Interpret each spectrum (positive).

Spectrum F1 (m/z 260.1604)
Mz 75.056 Int 4 "C2H7N2O+ loss of C9H15NO3"
Mz 83.061 Int 12 "C4H7N2+ loss of C7H15NO4"
Mz 84.045 Int 28 "C4H6NO+ loss of C7H16N2O3"
Mz 86.097 Int 84 "C5H12N+ loss of C6H10N2O4"
Mz 87.055 Int 7 "C3H7N2O+ loss of C8H15NO3"
Mz 87.100 Int 5
Mz 88.039 Int 4
Mz 102.055 Int 29 "C4H8NO2+ loss of C7H14N2O2"
Mz 116.070 Int 3
Mz 129.066 Int 8 "C5H9N2O2+ loss of C6H13NO2"
Mz 130.050 Int 8 "C5H8NO3+ loss of C6H14N2O"
Mz 132.102 Int 9 "C6H14NO2+ loss of C5H8N2O2"
Mz 143.118 Int 85 "C7H15N2O+ loss of C4H7NO3"
Mz 144.066 Int 76 "C6H10NO3+ loss of C5H12N2O"
Mz 144.122 Int 9
Mz 145.069 Int 4
Mz 147.076 Int 77 "C5H11N2O3+ loss of C6H11NO"
Mz 148.061 Int 3
Mz 148.080 Int 5
Mz 157.134 Int 11 "C8H17N2O+ loss of C3H5NO3"
Mz 161.092 Int 33 "C6H13N2O3+ loss of C5H9NO"
Mz 162.076 Int 100 "C6H12NO4+ loss of C5H10N2"
Mz 163.080 Int 4
Mz 171.113 Int 19 "C8H15N2O2+ loss of C3H7NO2"
Mz 176.015 Int 3
Mz 183.113 Int 17 "C9H15N2O2+ loss of C2H7NO2"
Mz 185.128 Int 3
Mz 189.123 Int 3
Mz 196.145 Int 9 "C10H18N3O+ loss of CH2O2 + H2O"
Mz 197.128 Int 23 "C10H17N2O2+ loss of CH5NO2"
Mz 198.132 Int 4
Mz 215.139 Int 7 "C10H19N2O3+ loss of CH3NO"
Mz 242.150 Int 33 "C11H20N3O3+ loss of H2O"
Mz 243.133 Int 21 "C11H19N2O4+ loss of NH3"
Mz 243.154 Int 3
Mz 260.160 Int 11 "C11H22N3O4+ precursor"
What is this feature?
C11H22N3O4+; most likely C11H21N3O4 as [M+H]+. No structure assigned. Likely class: Carboxylic acids and derivatives. Confidence 0.99. Elutes at 32 s.

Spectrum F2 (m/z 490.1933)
Mz 85.028 Int 19 "C4H5O2+"
Mz 91.055 Int 3
Mz 97.028 Int 18 "C5H5O2+"
Mz 99.045 Int 3
Mz 112.040 Int 3
Mz 120.081 Int 48 "C8H10N+"
Mz 121.086 Int 5
Mz 127.041 Int 11 "C9H5N+•"
Mz 132.081 Int 15 "C9H10N+"
Mz 140.070 Int 6 "C7H10NO2+"
Mz 143.058 Int 8
Mz 144.082 Int 3
Mz 145.030 Int 8
Mz 145.052 Int 6
Mz 166.086 Int 46 "C9H12NO2+"
Mz 167.092 Int 4
Mz 177.055 Int 46 "C10H9O3+"
Mz 178.059 Int 7
Mz 178.086 Int 9 "C10H12NO2+"
Mz 198.091 Int 10 "C13H12NO+"
Mz 244.097 Int 24 "C14H14NO3+"
Mz 245.103 Int 4
Mz 246.113 Int 10 "C14H16NO3+"
Mz 264.123 Int 33 "C14H18NO4+"
Mz 265.126 Int 6
Mz 282.138 Int 3
Mz 292.087 Int 5 "C7H18NO11+ loss of C14H14O"
Mz 292.117 Int 100 "C15H18NO5+ loss of C6H14O7"
Mz 293.120 Int 17
Mz 310.095 Int 5
Mz 310.128 Int 100 "C15H20NO6+ loss of C6H12O6"
Mz 311.131 Int 20
Mz 454.179 Int 8
Mz 472.181 Int 20 "C21H30NO11+ loss of H2O"
Mz 473.191 Int 3
Mz 490.191 Int 12 "C21H32NO12+ precursor"
Which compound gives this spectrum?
C21H32NO12+; most likely C21H31NO12 as [M+H]+. No structure assigned. Likely class: Carboxylic acids and derivatives. Confidence 0.97. Elutes at 33 s.
Chance of each structure for C21H31NO12 [M+H]+: O=C(O)C(Cc1ccccc1)NCC1(O)OCC(O)C(OC2OC(CO)C(O)C(O)C2O)C1O: 24% | O=C(O)C(Cc1ccccc1)NCC1(O)OC(CO)C(OC2OC(CO)C(O)C(O)C2O)C1O (in silico): 6% | other: 70%

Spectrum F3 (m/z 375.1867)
Mz 84.045 Int 23 "C4H6NO+"
Mz 84.081 Int 5 "C5H10N+"
Mz 86.097 Int 7 "C5H12N+"
Mz 88.040 Int 3
Mz 97.029 Int 1
Mz 101.071 Int 7 "C4H9N2O+"
Mz 102.056 Int 3
Mz 110.072 Int 1
Mz 113.072 Int 3
Mz 116.071 Int 5 "C5H10NO2+"
Mz 120.082 Int 3
Mz 127.088 Int 7
Mz 129.102 Int 4 "C6H13N2O+"
Mz 141.104 Int 3
Mz 142.087 Int 9 "C7H12NO2+"
Mz 144.066 Int 94 "C6H10NO3+"
Mz 144.102 Int 5 "C7H14NO2+"
Mz 145.069 Int 8
Mz 148.061 Int 4
Mz 161.092 Int 100 "C6H13N2O3+"
Mz 161.131 Int 7
Mz 162.096 Int 9
Mz 169.097 Int 5 "C8H13N2O2+"
Mz 172.110 Int 3
Mz 183.116 Int 3
Mz 187.074 Int 3
Mz 187.108 Int 40 "C8H15N2O3+ loss of C7H12N2O4"
Mz 187.147 Int 6
Mz 188.114 Int 3
Mz 201.124 Int 7 "C9H17N2O3+ loss of C6H10N2O4"
Mz 215.103 Int 5 "C9H15N2O4+ loss of C6H12N2O3"
Mz 216.126 Int 1
Mz 270.146 Int 2
Mz 293.153 Int 2
Mz 311.159 Int 9
Mz 341.172 Int 4
Identity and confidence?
C15H27N4O7+; most likely C15H26N4O7 as [M+H]+. No structure assigned. Confidence 0.95. Elutes at 34 s.

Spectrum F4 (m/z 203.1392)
Mz 85.029 Int 1
Mz 86.097 Int 30 "C5H12N+ loss of C4H7NO3"
Mz 87.100 Int 2
Mz 104.071 Int 100 "C4H10NO2+ loss of C5H9NO"
Mz 105.074 Int 5
Mz 132.102 Int 22 "C6H14NO2+ loss of C3H5NO"
Mz 133.105 Int 2
Mz 139.982 Int 2
Mz 143.118 Int 6 "C7H15N2O+ loss of C2H4O2"
Mz 157.134 Int 7 "C8H17N2O+ loss of CH2O2"
Mz 171.113 Int 2
Mz 203.139 Int 22 "C9H19N2O3+ precursor"
Identity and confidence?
C9H19N2O3+; most likely C9H18N2O3 as [M+H]+. No structure assigned. Likely class: Carboxylic acids and derivatives. Confidence 0.98. Elutes at 34 s.

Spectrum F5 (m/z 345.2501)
Mz 84.045 Int 3
Mz 84.081 Int 39 "C5H10N+"
Mz 86.097 Int 78 "C5H12N+"
Mz 87.055 Int 5 "C3H7N2O+"
Mz 87.100 Int 5
Mz 102.055 Int 12 "C4H8NO2+"
Mz 116.072 Int 3
Mz 129.102 Int 29 "C6H13N2O+"
Mz 130.052 Int 3
Mz 130.088 Int 3
Mz 131.086 Int 5 "C10H11+"
Mz 136.077 Int 3
Mz 143.120 Int 4
Mz 144.066 Int 13 "C6H10NO3+"
Mz 144.102 Int 86 "C7H14NO2+"
Mz 145.106 Int 8
Mz 147.076 Int 42 "C5H11N2O3+ loss of C11H22N2O"
Mz 157.134 Int 74 "C8H17N2O+ loss of C8H16N2O3"
Mz 158.137 Int 8
Mz 161.092 Int 21 "C6H13N2O3+ loss of C10H20N2O"
Mz 161.129 Int 100 "C7H17N2O2+ loss of C9H16N2O2"
Mz 162.132 Int 8
Mz 171.149 Int 17 "C9H19N2O+ loss of C7H14N2O3"
Mz 177.089 Int 2
Mz 183.078 Int 1
Mz 185.128 Int 11 "C9H17N2O2+ loss of C7H16N2O2"
Mz 185.168 Int 7
Mz 199.145 Int 5 "C10H19N2O2+ loss of C6H14N2O2"
Mz 201.126 Int 2
Mz 213.163 Int 2
Mz 232.129 Int 5 "C9H18N3O4+ loss of C7H15N"
Mz 239.087 Int 8
Mz 246.148 Int 2
Mz 274.212 Int 9 "C13H28N3O3+ loss of C3H5NO"
Mz 311.159 Int 6
Mz 345.251 Int 53 "C16H33N4O4+ precursor"
What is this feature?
C16H33N4O4+; most likely C16H32N4O4 as [M+H]+. No structure assigned. Confidence 0.99. Elutes at 35 s.

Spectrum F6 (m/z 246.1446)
Mz 84.082 Int 5 "C5H10N+ loss of C5H10N2O4"
Mz 85.029 Int 4 "C4H5O2+ loss of C6H15N3O2"
Mz 85.040 Int 7 "C3H5N2O+ loss of C7H15NO3"
Mz 86.096 Int 67 "C5H12N+ loss of C5H8N2O4"
Mz 87.055 Int 43 "C3H7N2O+ loss of C7H13NO3"
Mz 87.101 Int 5
Mz 88.039 Int 18 "C3H6NO2+ loss of C7H14N2O2"
Mz 98.025 Int 9 "C4H4NO2+ loss of C6H16N2O2"
Mz 104.053 Int 69
Mz 110.024 Int 24 "C5H4NO2+ loss of C5H16N2O2"
Mz 113.107 Int 11 "C6H13N2+ loss of C4H7NO4"
Mz 116.071 Int 100 "C5H10NO2+ loss of C5H10N2O2"
Mz 124.039 Int 7 "C6H6NO2+ loss of C4H14N2O2"
Mz 124.087 Int 19 "C6H10N3+ loss of C4H10O4"
Mz 132.102 Int 42 "C6H14NO2+ loss of C4H6N2O2"
Mz 141.102 Int 66 "C7H13N2O+ loss of C3H7NO3"
Mz 142.108 Int 4
Mz 143.120 Int 5
Mz 144.067 Int 4
Mz 148.062 Int 6
Mz 155.120 Int 8
Mz 156.104 Int 4
Mz 166.086 Int 91 "C9H12NO2+ loss of CH8N2O2"
Mz 167.090 Int 10
Mz 169.100 Int 7
Mz 183.113 Int 14 "C9H15N2O2+ loss of CH5NO2"
Mz 187.108 Int 58 "C8H15N2O3+ loss of C2H5NO"
Mz 188.114 Int 6
Mz 199.111 Int 9
Mz 200.139 Int 22 "C9H18N3O2+ loss of CH2O2"
Mz 201.123 Int 40 "C9H17N2O3+ loss of CH3NO"
Mz 211.111 Int 8
Mz 212.092 Int 84
Mz 213.095 Int 13
Mz 229.118 Int 38 "C10H17N2O4+ loss of NH3"
Mz 230.126 Int 5
Annotation?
C10H20N3O4+; most likely C10H19N3O4 as [M+H]+. No structure assigned. Likely class: Carboxylic acids and derivatives. Confidence 0.98. Elutes at 36 s.
Chance of each structure for C10H19N3O4 [M+H]+: Asparaginyl-Isoleucine, CCC(C)C(NC(=O)C(N)CC(N)=O)C(=O)O: 7% | Asn-Leu, CC(C)CC(NC(=O)C(N)CC(N)=O)C(=O)O: 5% | other: 88%

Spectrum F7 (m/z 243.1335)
Mz 83.061 Int 33
Mz 84.045 Int 55 "C4H6NO+ loss of C7H13NO3"
Mz 84.065 Int 3
Mz 84.082 Int 4 "C5H10N+ loss of C6H9NO4"
Mz 85.048 Int 2
Mz 86.097 Int 100 "C5H12N+ loss of C6H7NO4"
Mz 87.096 Int 1
Mz 87.101 Int 5
Mz 97.029 Int 1
Mz 102.056 Int 5
Mz 110.072 Int 2
Mz 129.066 Int 14 "C5H9N2O2+ loss of C6H10O2"
Mz 129.104 Int 3
Mz 132.102 Int 48 "C6H14NO2+ loss of C5H5NO2"
Mz 133.107 Int 1
Mz 138.092 Int 1 "C8H12NO+ loss of C3H7NO3"
Mz 141.067 Int 4
Mz 144.104 Int 1
Mz 156.078 Int 1
Mz 157.136 Int 2
Mz 170.118 Int 1
Mz 183.113 Int 10 "C9H15N2O2+ loss of C2H4O2"
Mz 189.016 Int 2
Mz 194.979 Int 1
Mz 196.144 Int 9
Mz 197.128 Int 59 "C10H17N2O2+ loss of CH2O2"
Mz 198.115 Int 3
Mz 198.135 Int 7
Mz 203.053 Int 20
Mz 203.141 Int 2
Mz 207.026 Int 1
Mz 215.142 Int 1
Mz 220.908 Int 2
Mz 221.933 Int 1
Mz 225.126 Int 2
Mz 243.136 Int 10 "C11H19N2O4+ precursor"
Identity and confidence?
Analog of Pyroglutamylvaline (CC(C)C(NC(=O)C1CCC(=O)N1)C(=O)O); mass difference +14.0157, +CH2. Ion C11H19N2O4+, neutral C11H18N2O4. The formula is firmer than the structure. Co-elutes with F1, which gives this ion as a fragment: possibly formed in the source. Elutes at 36 s.

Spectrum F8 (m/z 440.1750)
Mz 81.034 Int 100 "C5H5O+"
Mz 82.038 Int 5
Mz 85.029 Int 19 "C4H5O2+"
Mz 91.040 Int 2
Mz 97.028 Int 5 "C5H5O2+"
Mz 99.045 Int 2
Mz 109.029 Int 1
Mz 116.072 Int 2
Mz 127.039 Int 6 "C6H7O3+"
Mz 140.069 Int 4
Mz 145.050 Int 11 "C6H9O4+"
Mz 163.062 Int 2
Mz 357.144 Int 5
Mz 405.165 Int 3
Annotation?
C17H30NO12+; most likely C17H26O12 as [M+NH4]+. No structure assigned. Likely class: Organooxygen compounds. Confidence 0.99. Elutes at 37 s.

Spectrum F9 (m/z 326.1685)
Mz 85.029 Int 8 "C4H5O2+"
Mz 86.032 Int 1
Mz 86.097 Int 17 "C5H12N+"
Mz 97.028 Int 3
Mz 98.060 Int 4 "C5H8NO+"
Mz 116.071 Int 16 "C5H10NO2+"
Mz 117.074 Int 1
Mz 120.081 Int 2
Mz 126.055 Int 4 "C6H8NO2+"
Mz 127.039 Int 4 "C6H7O3+ loss of C7H18N3NaO2"
Mz 132.080 Int 1
Mz 136.075 Int 2
Mz 137.079 Int 2
Mz 144.066 Int 2
Mz 145.049 Int 2
Mz 161.092 Int 1
Mz 162.095 Int 1
Mz 166.086 Int 2
Mz 183.149 Int 31 "C10H19N2O+ loss of C3H6NNaO4"
Mz 184.153 Int 4
Mz 211.144 Int 32 "C11H19N2O2+ loss of C2H6NNaO3"
Mz 212.147 Int 5
Mz 213.123 Int 75 "C10H17N2O3+ loss of C3H8NNaO2"
Mz 214.127 Int 11
Mz 264.123 Int 2
Mz 282.142 Int 7 "C11H21N3NaO4+ loss of C2H4O"
Mz 283.146 Int 1
Mz 292.118 Int 4
Mz 308.157 Int 6 "C13H23N3NaO4+ loss of H2O"
Mz 309.161 Int 1
Mz 310.129 Int 5
Mz 326.169 Int 100 "C13H25N3NaO5+ precursor"
What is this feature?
C13H25N3NaO5+; most likely C13H25N3O5 as [M+Na]+. No structure assigned. Another ion of the same compound would help confirm this. Confidence 0.92. Elutes at 39 s.

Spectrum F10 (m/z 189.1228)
Mz 84.045 Int 1
Mz 85.029 Int 1
Mz 86.097 Int 100 "C5H12N+ loss of C3H5NO3"
Mz 87.100 Int 7
Mz 105.963 Int 3
Mz 116.966 Int 3
Mz 120.081 Int 2
Mz 130.086 Int 3
Mz 132.102 Int 71 "C6H14NO2+ loss of C2H3NO"
Mz 133.105 Int 6
Mz 139.982 Int 5
Mz 143.118 Int 42 "C7H15N2O+ loss of CH2O2"
Mz 144.122 Int 4
Mz 167.977 Int 9
Mz 189.121 Int 3
Best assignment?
Ion formula C8H17N2O3+; adduct and structure open. Likely class: Carboxylic acids and derivatives. Confidence 1.00. Elutes at 40 s.

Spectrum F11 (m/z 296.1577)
Mz 84.960 Int 1
Mz 85.029 Int 1 "C4H5O2+"
Mz 86.097 Int 31 "C5H12N+"
Mz 87.100 Int 3
Mz 101.060 Int 8 "C5H9O2+ loss of C7H14N3NaO2"
Mz 107.050 Int 3 "C7H7O+ loss of C5H16N3NaO3"
Mz 116.072 Int 2 "C5H10NO2+ loss of C7H13N2NaO2"
Mz 119.051 Int 1
Mz 119.070 Int 4 "C5H11O3+ loss of C7H12N3NaO"
Mz 120.081 Int 1
Mz 127.040 Int 1
Mz 134.081 Int 5 "C5H12NO3+ loss of C7H11N2NaO"
Mz 136.076 Int 17 "C8H10NO+ loss of C4H13N2NaO3"
Mz 137.080 Int 1
Mz 144.067 Int 2
Mz 162.093 Int 1
Mz 232.928 Int 5
Mz 234.116 Int 1
Mz 249.162 Int 1
Mz 250.939 Int 3
Mz 255.135 Int 1 "C12H19N2O4+ loss of H4NNa"
Mz 256.910 Int 1
Mz 279.136 Int 1
Mz 280.121 Int 1
Mz 296.158 Int 100 "C12H23N3NaO4+ precursor"
Identity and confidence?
C12H23N3NaO4+; most likely C12H23N3O4 as [M+Na]+. No structure assigned. Another ion of the same compound would help confirm this. Confidence 0.92. Elutes at 41 s.

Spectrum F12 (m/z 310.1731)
Mz 85.065 Int 1
Mz 86.097 Int 1
Mz 88.040 Int 1
Mz 91.055 Int 1
Mz 102.056 Int 1 "C4H8NO2+"
Mz 115.076 Int 1
Mz 119.050 Int 2
Mz 120.082 Int 1
Mz 136.076 Int 30 "C8H10NO+ loss of C5H15N2NaO3"
Mz 137.081 Int 2
Mz 147.045 Int 1
Mz 148.062 Int 2
Mz 180.071 Int 1
Mz 180.090 Int 2
Mz 197.130 Int 1
Mz 211.107 Int 1
Mz 213.125 Int 1
Mz 225.122 Int 4
Mz 247.114 Int 1
Mz 282.142 Int 8 "C11H21N3NaO4+ loss of C2H4"
Mz 310.173 Int 100 "C13H25N3NaO4+ precursor"
What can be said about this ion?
C13H25N3NaO4+; most likely C13H25N3O4 as [M+Na]+. No structure assigned. Another ion of the same compound would help confirm this. Confidence 0.92. Elutes at 42 s.

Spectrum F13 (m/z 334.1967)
Mz 84.045 Int 3
Mz 85.029 Int 1
Mz 86.097 Int 4 "C5H12N+"
Mz 101.071 Int 16 "C4H9N2O+"
Mz 113.072 Int 1
Mz 116.071 Int 11 "C5H10NO2+"
Mz 127.088 Int 3
Mz 128.107 Int 8 "C7H14NO+"
Mz 129.104 Int 5
Mz 130.066 Int 3
Mz 132.103 Int 1
Mz 134.081 Int 32 "C5H12NO3+"
Mz 135.086 Int 1
Mz 137.062 Int 3
Mz 144.066 Int 1
Mz 155.083 Int 1
Mz 155.120 Int 1
Mz 157.062 Int 1
Mz 159.094 Int 3
Mz 159.115 Int 3
Mz 162.057 Int 2
Mz 171.078 Int 1
Mz 171.152 Int 4
Mz 173.129 Int 100 "C8H17N2O2+ loss of C6H11NO4"
Mz 174.132 Int 11
Mz 175.073 Int 1
Mz 199.147 Int 3
Mz 201.123 Int 21 "C9H17N2O3+ loss of C5H11NO3"
Mz 202.130 Int 3
Mz 215.139 Int 6 "C10H19N2O3+ loss of C4H9NO3"
Mz 255.136 Int 2
Mz 257.153 Int 3
Mz 316.187 Int 6 "C14H26N3O5+ loss of H2O"
Which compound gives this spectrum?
C14H28N3O6+; most likely C14H27N3O6 as [M+H]+. No structure assigned. Confidence 0.99. Elutes at 43 s.

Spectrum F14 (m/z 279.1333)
Mz 81.071 Int 2
Mz 84.961 Int 2
Mz 85.029 Int 5
Mz 86.097 Int 5 "C5H12N+ loss of C9H7NO4"
Mz 91.055 Int 6 "C7H7+ loss of C7H12N2O4"
Mz 95.086 Int 2
Mz 97.029 Int 2
Mz 104.053 Int 8
Mz 114.056 Int 5
Mz 116.071 Int 100 "C5H10NO2+ loss of C9H9NO2"
Mz 117.075 Int 6
Mz 119.050 Int 5
Mz 120.082 Int 2
Mz 121.066 Int 2
Mz 134.061 Int 4
Mz 136.076 Int 86 "C8H10NO+ loss of C6H9NO3"
Mz 137.079 Int 9
Mz 147.046 Int 5
Mz 149.025 Int 5
Mz 150.059 Int 1
Mz 162.043 Int 4
Mz 170.999 Int 2
Mz 174.969 Int 13
Mz 186.971 Int 2
Mz 191.041 Int 2
Mz 200.047 Int 6
Mz 200.922 Int 6
Mz 218.932 Int 2
Mz 219.060 Int 5
Mz 228.917 Int 6
Mz 235.144 Int 10
Mz 237.912 Int 2
Mz 246.927 Int 2
Mz 256.913 Int 4
Mz 262.112 Int 4
Mz 272.068 Int 2
Annotation?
Formula C14H18N2O4, ion [M+H]+. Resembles tyrosyl-proline (NC(Cc1ccc(O)cc1)C(=O)N1CCCC1C(=O)O) but not peak for peak; possibly an isomer. Belongs to Carboxylic acids and derivatives. Elutes at 47 s.

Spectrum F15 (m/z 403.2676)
Mz 86.097 Int 26 "C5H12N+"
Mz 101.072 Int 8 "C4H9N2O+"
Mz 112.088 Int 3 "C5H10N3+"
Mz 115.088 Int 2
Mz 129.103 Int 3 "C6H13N2O+"
Mz 130.068 Int 2
Mz 130.078 Int 2
Mz 130.088 Int 10
Mz 143.120 Int 9
Mz 147.114 Int 3 "C6H15N2O2+"
Mz 161.094 Int 4
Mz 172.111 Int 33
Mz 173.114 Int 2
Mz 187.144 Int 50 "C9H19N2O2+"
Mz 188.149 Int 4
Mz 189.136 Int 2
Mz 203.141 Int 3
Mz 215.142 Int 9
Mz 225.174 Int 7
Mz 226.179 Int 2
Mz 232.931 Int 3
Mz 250.941 Int 2
Mz 262.784 Int 2
Mz 324.208 Int 2
Mz 359.240 Int 14 "C15H31N6O4+ loss of C2H4O"
Mz 368.237 Int 2
Mz 403.266 Int 100 "C17H35N6O5+ precursor"
Annotation?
C17H35N6O5+; most likely C17H34N6O5 as [M+H]+. No structure assigned. Likely class: Polypeptides. Confidence 0.93. Elutes at 48 s.

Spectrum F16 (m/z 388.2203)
Mz 83.061 Int 45 "C4H7N2+"
Mz 84.045 Int 100 "C4H6NO+"
Mz 86.097 Int 73 "C5H12N+"
Mz 101.072 Int 18 "C4H9N2O+"
Mz 102.056 Int 24 "C4H8NO2+"
Mz 128.082 Int 35 "C5H10N3O+"
Mz 129.066 Int 97 "C5H9N2O2+"
Mz 132.104 Int 23
Mz 138.093 Int 6
Mz 144.066 Int 47 "C6H10NO3+"
Mz 144.104 Int 13
Mz 147.077 Int 37 "C5H11N2O3+"
Mz 162.078 Int 60 "C7H8N5+"
Mz 170.095 Int 12 "C12H12N+"
Mz 173.131 Int 15
Mz 182.129 Int 75 "C9H16N3O+"
Mz 183.113 Int 77 "C9H15N2O2+"
Mz 195.080 Int 14
Mz 197.129 Int 30 "C10H17N2O2+ loss of C6H13N3O4"
Mz 200.139 Int 28 "C9H18N3O2+ loss of C7H12N2O4"
Mz 201.126 Int 15
Mz 210.124 Int 25 "C10H16N3O2+ loss of C6H14N2O4"
Mz 211.123 Int 27 "C14H15N2+ loss of C2H15N3O6"
Mz 212.106 Int 17 "C14H14NO+ loss of C2H16N4O5"
Mz 215.141 Int 6
Mz 228.138 Int 12
Mz 239.118 Int 26 "C15H15N2O+ loss of CH15N3O5"
Mz 240.098 Int 81 "C10H14N3O4+ loss of C6H16N2O2"
Mz 241.105 Int 11 "C10H15N3O4+•"
Mz 242.154 Int 15 "C14H18N4+•"
Mz 243.133 Int 23 "C11H19N2O4+ loss of C5H11N3O2"
Mz 257.128 Int 22 "C15H17N2O2+ loss of CH13N3O4"
Mz 353.188 Int 12
Mz 354.170 Int 10
Mz 370.209 Int 66 "C16H28N5O5+ loss of H2O"
Mz 371.201 Int 24
Which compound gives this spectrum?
C16H30N5O6+; most likely C16H29N5O6 as [M+H]+. No structure assigned. Confidence 0.95. Elutes at 50 s.

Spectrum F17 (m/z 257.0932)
Mz 81.071 Int 2 "C6H9+ loss of C3H9N2NaO3S"
Mz 84.045 Int 3 "C4H6NO+ loss of C5H12NNaO2S"
Mz 84.081 Int 3 "C5H10N+ loss of C4H8NNaO3S"
Mz 84.960 Int 4
Mz 86.097 Int 25 "C5H12N+ loss of C4H6NNaO3S"
Mz 89.060 Int 3 "C4H9O2+ loss of C5H9N2NaOS"
Mz 99.045 Int 2 "C5H7O2+ loss of C4H11N2NaOS"
Mz 104.108 Int 3 "C5H14NO+ loss of C4H4NNaO2S"
Mz 110.072 Int 3
Mz 123.118 Int 10 "C9H15+ loss of H3N2NaO3S"
Mz 129.103 Int 3 "C6H13N2O+ loss of C3H5NaO2S"
Mz 132.046 Int 8
Mz 140.069 Int 27 "C5H11NNaO2+ loss of C4H7NOS"
Mz 194.946 Int 3
Mz 200.921 Int 2
Mz 217.962 Int 3
Mz 234.956 Int 3
Mz 234.992 Int 4
Mz 257.093 Int 100 "C9H18N2NaO3S+ precursor"
Best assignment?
C9H18N2NaO3S+; most likely C9H18N2O3S as [M+Na]+. No structure assigned. Another ion of the same compound would help confirm this. Confidence 0.92. Elutes at 50 s.

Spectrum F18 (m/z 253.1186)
Mz 83.086 Int 1 "C6H11+ loss of C6H6N2O4"
Mz 84.960 Int 2
Mz 86.097 Int 1 "C5H12N+ loss of C7H5NO4"
Mz 87.045 Int 1
Mz 87.056 Int 3 "C3H7N2O+ loss of C9H10O3"
Mz 91.055 Int 1
Mz 95.086 Int 2 "C7H11+ loss of C5H6N2O4"
Mz 104.108 Int 4
Mz 120.081 Int 87 "C8H10N+ loss of C4H7NO4"
Mz 121.084 Int 9
Mz 131.050 Int 2 "C9H7O+ loss of C3H10N2O3"
Mz 136.077 Int 2
Mz 144.082 Int 3
Mz 149.061 Int 2
Mz 158.998 Int 1
Mz 162.094 Int 4
Mz 164.017 Int 19
Mz 165.021 Int 2
Mz 166.086 Int 100 "C9H12NO2+ loss of C3H5NO2"
Mz 167.090 Int 13
Mz 182.072 Int 1
Mz 183.913 Int 1
Mz 206.084 Int 1
Mz 207.113 Int 28 "C11H15N2O2+ loss of CH2O2"
Mz 208.120 Int 4
Mz 213.923 Int 8
Mz 230.959 Int 1
Mz 231.936 Int 3
Mz 235.112 Int 5
Mz 236.040 Int 2
Mz 253.122 Int 16
What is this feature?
Level 3: C12H16N2O4 | [M+H]+ | Ser-phe or isomer | O=C(O)C(Cc1ccccc1)NC(=O)C(N)CO. Elutes at 52 s.

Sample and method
Species: Zea mays
Acquired on: Q-Exactive
Preparation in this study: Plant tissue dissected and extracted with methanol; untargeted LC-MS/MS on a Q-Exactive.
Sample metadata: treatment: untreated control; material: corn plant tissue; extract: methanol
Data set: Corn-Bacillus Interaction V
Tags: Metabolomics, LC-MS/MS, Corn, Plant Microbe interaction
